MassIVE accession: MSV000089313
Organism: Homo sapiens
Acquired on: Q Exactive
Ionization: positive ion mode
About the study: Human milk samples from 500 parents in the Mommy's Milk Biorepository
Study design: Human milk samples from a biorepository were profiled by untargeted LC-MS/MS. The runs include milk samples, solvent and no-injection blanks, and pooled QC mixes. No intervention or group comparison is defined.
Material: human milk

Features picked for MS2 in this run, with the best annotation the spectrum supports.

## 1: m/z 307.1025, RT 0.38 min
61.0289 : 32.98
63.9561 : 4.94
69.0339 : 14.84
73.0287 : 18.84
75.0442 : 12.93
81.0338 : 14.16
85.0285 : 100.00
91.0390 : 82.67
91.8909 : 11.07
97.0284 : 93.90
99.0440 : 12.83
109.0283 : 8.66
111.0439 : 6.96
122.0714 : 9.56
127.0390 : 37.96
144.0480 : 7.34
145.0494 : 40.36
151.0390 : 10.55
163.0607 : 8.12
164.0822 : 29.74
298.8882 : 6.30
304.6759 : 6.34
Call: The ion is C12H19O9+. Estimated probability 1.00.
Peaks: 61.0289: C2H5O2+ | 69.0339: C4H5O+ | 73.0287: C3H5O2+ | 75.0442: C3H7O2+ | 81.0338: C5H5O+ | 85.0285: C4H5O2+ | 91.0390: C3H7O3+ | 97.0284: C5H5O2+ | 99.0440: C5H7O2+ | 109.0283: C6H5O2+ (loss of C6H14O7) | 111.0439: C6H7O2+ (loss of C6H12O7) | 127.0390: C6H7O3+ (loss of C6H12O6) | 145.0494: C6H9O4+ (loss of C6H10O5) | 151.0390: C8H7O3+ (loss of C4H12O6) | 163.0607: C6H11O5+ (loss of C6H8O4)

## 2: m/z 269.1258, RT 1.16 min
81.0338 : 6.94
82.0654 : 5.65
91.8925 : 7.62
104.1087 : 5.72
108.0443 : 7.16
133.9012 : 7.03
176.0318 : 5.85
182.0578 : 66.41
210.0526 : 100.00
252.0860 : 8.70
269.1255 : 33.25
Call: The ion is C14H18N2NaO2+. This ion alone may not settle the call. Estimated probability 0.95.
Peaks: 81.0338: C5H5O+ (loss of C9H13N2NaO) | 82.0654: C5H8N+ (loss of C9H10NNaO2) | 108.0443: C6H6NO+ (loss of C8H12NNaO) | 182.0578: C10H9NNaO+ (loss of C4H9NO) | 210.0526: C11H9NNaO2+ (loss of C3H9N) | 269.1255: C14H18N2NaO2+ precursor

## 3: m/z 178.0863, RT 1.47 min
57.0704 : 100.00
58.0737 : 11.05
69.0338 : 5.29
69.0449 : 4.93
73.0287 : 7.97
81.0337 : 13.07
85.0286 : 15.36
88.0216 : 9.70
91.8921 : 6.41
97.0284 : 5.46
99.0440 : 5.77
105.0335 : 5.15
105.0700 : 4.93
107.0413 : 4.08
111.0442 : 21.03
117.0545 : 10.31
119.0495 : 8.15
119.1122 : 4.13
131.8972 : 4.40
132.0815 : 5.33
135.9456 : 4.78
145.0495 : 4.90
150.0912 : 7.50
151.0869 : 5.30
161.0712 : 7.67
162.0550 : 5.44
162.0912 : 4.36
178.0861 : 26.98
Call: The ion is C10H12NO2+. Estimated probability 0.96.
Peaks: 57.0704: C4H9+ (loss of C6H3NO2) | 69.0338: C4H5O+ (loss of C6H7NO) | 73.0287: C3H5O2+ (loss of C7H7N) | 81.0337: C5H5O+ (loss of C5H7NO) | 85.0286: C4H5O2+ (loss of C6H7N) | 97.0284: C5H5O2+ (loss of C5H7N) | 99.0440: C5H7O2+ (loss of C5H5N) | 105.0335: C7H5O+ (loss of C3H7NO) | 105.0700: C8H9+ (loss of C2H3NO2) | 111.0442: C6H7O2+ (loss of C4H5N) | 119.0495: C8H7O+ (loss of C2H5NO) | 132.0815: C9H10N+ (loss of CH2O2) | 150.0912: C9H12NO+ (loss of CO) | 162.0550: C9H8NO2+ (loss of CH4) | 178.0861: C10H12NO2+ precursor

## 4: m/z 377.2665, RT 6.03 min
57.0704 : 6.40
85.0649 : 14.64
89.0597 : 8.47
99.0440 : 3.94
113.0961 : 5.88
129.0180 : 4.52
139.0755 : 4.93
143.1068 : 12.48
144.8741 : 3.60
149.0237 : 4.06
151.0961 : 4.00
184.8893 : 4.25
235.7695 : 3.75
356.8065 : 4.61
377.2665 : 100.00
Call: Lipid MG 18:2 (C21H38O4, [M+Na]+); chains and positions are not fixed. This ion alone may not settle the call. Estimated probability 0.93.
Peaks: 57.0704: C4H9+ | 85.0649: C5H9O+ | 99.0440: C5H7O2+ | 113.0961: C7H13O+ | 129.0180: C5H5O4+ | 139.0755: C8H11O2+ | 143.1068: C8H15O2+ | 151.0961: C6H15O4+ | 377.2665: C21H38NaO4+ precursor
